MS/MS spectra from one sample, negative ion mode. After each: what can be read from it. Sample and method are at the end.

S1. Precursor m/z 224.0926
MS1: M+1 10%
m=81.892;h=30
m=85.987;h=202 = C2NO3-
m=137.096;h=557 = C9H13O-
m=171.991;h=32
m=224.092;h=999 = C11H14NO4- (precursor)
Annotation: The ion is C11H14NO4-. Estimated probability 0.92. Retention 1.1 min. Collision energy 30.

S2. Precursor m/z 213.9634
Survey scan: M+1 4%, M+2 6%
m=125.096;h=11
m=134.006;h=409 = C7H4NS-
m=148.112;h=12
m=150.001;h=103 = C7H4NOS-
m=177.903;h=117
m=213.963;h=999 = C7H4NO3S2- (precursor)
Annotation: Likely formula C7H5NO3S2 ([M-H]-, ion C7H4NO3S2-). Estimated probability 0.92. Retention 1.2 min. Collision energy 30.
Possible structures for C7H5NO3S2 [M-H]- (probability): 2-Benzothiazolesulfonic acid, O=S(=O)(O)c1nc2ccccc2s1, p=46% | none of these, p=54%

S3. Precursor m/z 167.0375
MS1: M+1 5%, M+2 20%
m=79.956;h=9
m=95.013;h=7
m=96.959;h=661 = HO4S-
m=152.011;h=261
m=167.037;h=999 = C5H11O4S- (precursor)
Annotation: Likely formula C5H12O4S ([M-H]-, ion C5H11O4S-). Estimated probability 1.00. Retention 1.3 min. Collision energy 30.

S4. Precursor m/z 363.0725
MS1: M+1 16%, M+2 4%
m=83.013;h=141 = C4H3O2-
m=85.028;h=34
m=111.008;h=217 = C5H3O3-
m=127.003;h=37
m=128.010;h=29
m=139.003;h=741
m=156.006;h=310 = C6H4O5-•
m=157.013;h=999 = C6H5O5-
m=319.082;h=36
m=363.073;h=102 = C17H15O9- (precursor)
Annotation: Likely formula C17H16O9 ([M-H]-, ion C17H15O9-). Estimated probability 0.97. Retention 1.3 min. Collision energy 30.
Possible structures for C17H16O9 [M-H]- (probability): COc1cc(C=CC(=O)Oc2cc(O)c(O)c(O)c2O)cc(OC)c1O (in silico), p=7% | COc1cc(C=CC(=O)Oc2c(O)cc(O)c(O)c2O)cc(OC)c1O (in silico), p=6% | COc1cc(C=CC(=O)Oc2coc(CO)c(O)c2=O)cc(OC)c1O (in silico), p=4% | none of these, p=83%

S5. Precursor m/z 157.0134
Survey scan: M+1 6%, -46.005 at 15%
m=57.033;h=43 = C3H5O-
m=67.018;h=54 = C4H3O-
m=71.013;h=36
m=83.013;h=635 = C4H3O2-
m=85.028;h=69 = C4H5O2-
m=111.008;h=977 = C5H3O3-
m=113.060;h=68
m=127.003;h=47 = C5H3O4-
m=139.003;h=999
m=157.013;h=90 = C6H5O5- (precursor)
Annotation: The ion is C6H5O5-. Estimated probability 0.95. Retention 1.4 min. Collision energy 30.

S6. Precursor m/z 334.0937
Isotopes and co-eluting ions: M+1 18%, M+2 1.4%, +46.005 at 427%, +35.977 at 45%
m=113.995;h=105 = C4H2O4-•
m=115.003;h=811 = C4H3O4-
m=131.037;h=172 = C8H5NO-•
m=139.003;h=222
m=146.060;h=999 = C9H8NO-
m=157.013;h=325 = C6H5O5-
m=172.076;h=107 = C11H10NO-
m=175.024;h=131 = C6H7O6-
m=216.067;h=129
m=274.072;h=144
Annotation: The ion is C16H16NO7-. Estimated probability 0.95. Retention 1.4 min. Collision energy 30.

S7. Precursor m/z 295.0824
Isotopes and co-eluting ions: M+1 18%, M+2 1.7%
m=191.035;h=295 = C10H7O4-
m=193.050;h=374 = C10H9O4-
m=203.035;h=999 = C11H7O4-
m=206.058;h=269 = C11H10O4-•
m=208.074;h=555 = C11H12O4-•
m=218.058;h=834
m=221.045;h=160 = C11H9O5-
m=223.097;h=308 = C12H15O4-
m=236.069;h=422
m=251.093;h=890
Annotation: The ion is C14H15O7-. Estimated probability 0.91. Retention 1.4 min. Collision energy 30.

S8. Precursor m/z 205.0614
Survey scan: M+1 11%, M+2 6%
m=59.012;h=33
m=71.013;h=39
m=75.007;h=27
m=115.002;h=65
m=134.060;h=98 = C8H8NO-
m=147.032;h=159 = C8H5NO2-•
m=160.040;h=391 = C9H6NO2-
m=162.055;h=999 = C9H8NO2-
m=188.035;h=248 = C10H6NO3-
m=205.061;h=784 = C10H9N2O3- (precursor)
Annotation: Likely formula C10H10N2O3 ([M-H]-, ion C10H9N2O3-). Estimated probability 0.94. Retention 1.4 min. Collision energy 30.
Possible structures for C10H10N2O3 [M-H]- (probability): 2-[(3R)-2,4-dihydroxy-3H-indol-3-yl]acetamide, NC(=O)CC1C(=O)Nc2cccc(O)c21, p=11% | 2-(4-hydroxy-2-oxo-1,3-dihydroindol-5-yl)acetamide, NC(=O)Cc1ccc2c(c1O)CC(=O)N2, p=4% | none of these, p=85%

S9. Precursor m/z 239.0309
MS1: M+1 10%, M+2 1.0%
m=65.013;h=999 = C3HN2-
m=77.013;h=130 = C4HN2-
m=99.007;h=117 = C4H3O3-
m=105.009;h=63
m=111.008;h=47 = C5H3O3-
m=112.987;h=241 = C4HO4-
m=133.003;h=92
m=160.999;h=95
m=173.009;h=47 = C6H5O6-
m=239.031;h=76 = C9H7N2O6- (precursor)
Annotation: Likely formula C9H8N2O6 ([M-H]-, ion C9H7N2O6-). Estimated probability 0.70. Retention 1.5 min. Collision energy 30.

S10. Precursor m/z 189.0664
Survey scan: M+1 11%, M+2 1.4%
m=59.013;h=72 = C2H3O2-
m=60.992;h=104
m=115.003;h=99
m=128.049;h=112 = C9H6N-
m=143.864;h=78
m=144.045;h=994 = C9H6NO-
m=146.060;h=999 = C9H8NO-
m=162.055;h=162 = C9H8NO2-
m=172.040;h=281 = C10H6NO2-
m=189.066;h=779 = C10H9N2O2- (precursor)
Annotation: Likely formula C10H10N2O2 ([M-H]-, ion C10H9N2O2-). Likely class: Indoles and derivatives. Estimated probability 0.95. Retention 1.5 min. Collision energy 30.
Possible structures for C10H10N2O2 [M-H]- (probability): 2-(2-hydroxy-1H-indol-3-yl)acetamide, NC(=O)Cc1c(O)[nH]c2ccccc12, p=27% | 2-(4-hydroxy-1H-indol-3-yl)acetamide, NC(=O)Cc1c[nH]c2cccc(O)c12, p=17% | 2-(1-hydroxyindol-3-yl)acetamide, NC(=O)Cc1cn(O)c2ccccc12, p=4% | 2-(5-hydroxy-1H-indol-3-yl)acetamide, NC(=O)Cc1c[nH]c2ccc(O)cc12, p=4% | NC(=O)Cc1c[nH]c2c(O)cccc12 (in silico), p=3% | none of these, p=45%

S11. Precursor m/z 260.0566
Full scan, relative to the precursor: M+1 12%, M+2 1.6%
m=131.037;h=139 = C8H5NO-•
m=132.044;h=377 = C8H6NO-
m=146.060;h=118 = C9H8NO-
m=158.060;h=507 = C10H8NO-
m=160.076;h=241 = C10H10NO-
m=184.040;h=780 = C11H6NO2-
m=188.071;h=377 = C11H10NO2-
m=202.050;h=999 = C11H8NO3-
m=221.842;h=118
m=260.057;h=261 = C13H10NO5- (precursor)
Annotation: The ion is C13H10NO5-. Estimated probability 0.93. Retention 1.8 min. Collision energy 30.

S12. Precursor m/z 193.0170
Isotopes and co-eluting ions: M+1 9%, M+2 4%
m=70.995;h=48 = C3H3S-
m=72.974;h=90 = C2HOS-
m=74.990;h=371 = C2H3OS-
m=90.985;h=999 = C2H3O2S-
m=99.008;h=127 = C4H3O3-
m=101.006;h=90 = C4H5OS-
m=102.985;h=446 = C3H3O2S-
m=114.985;h=239 = C4H3O2S-
m=132.995;h=40 = C4H5O3S-
m=193.017;h=58 = C6H9O5S- (precursor)
Annotation: Likely formula C6H10O5S ([M-H]-, ion C6H9O5S-). Estimated probability 0.84. Retention 1.8 min. Collision energy 30.
Possible structures for C6H10O5S [M-H]- (probability): 3,4,5-trihydroxy-6-(hydroxymethyl)oxane-2-thione, OCC1OC(=S)C(O)C(O)C1O, p=40% | 3,4,5-trihydroxy-6-(hydroxymethyl)thian-2-one, O=C1SC(CO)C(O)C(O)C1O, p=4% | none of these, p=56%

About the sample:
Organism: Arabidopsis thaliana
Mass spectrometer: Thermo Q Exactive HF hybrid Orbitrap
Method: HILIC amide, negative mode
Material: plant tissue
Project: Arabidopsis Nit1 knockout metabolomics
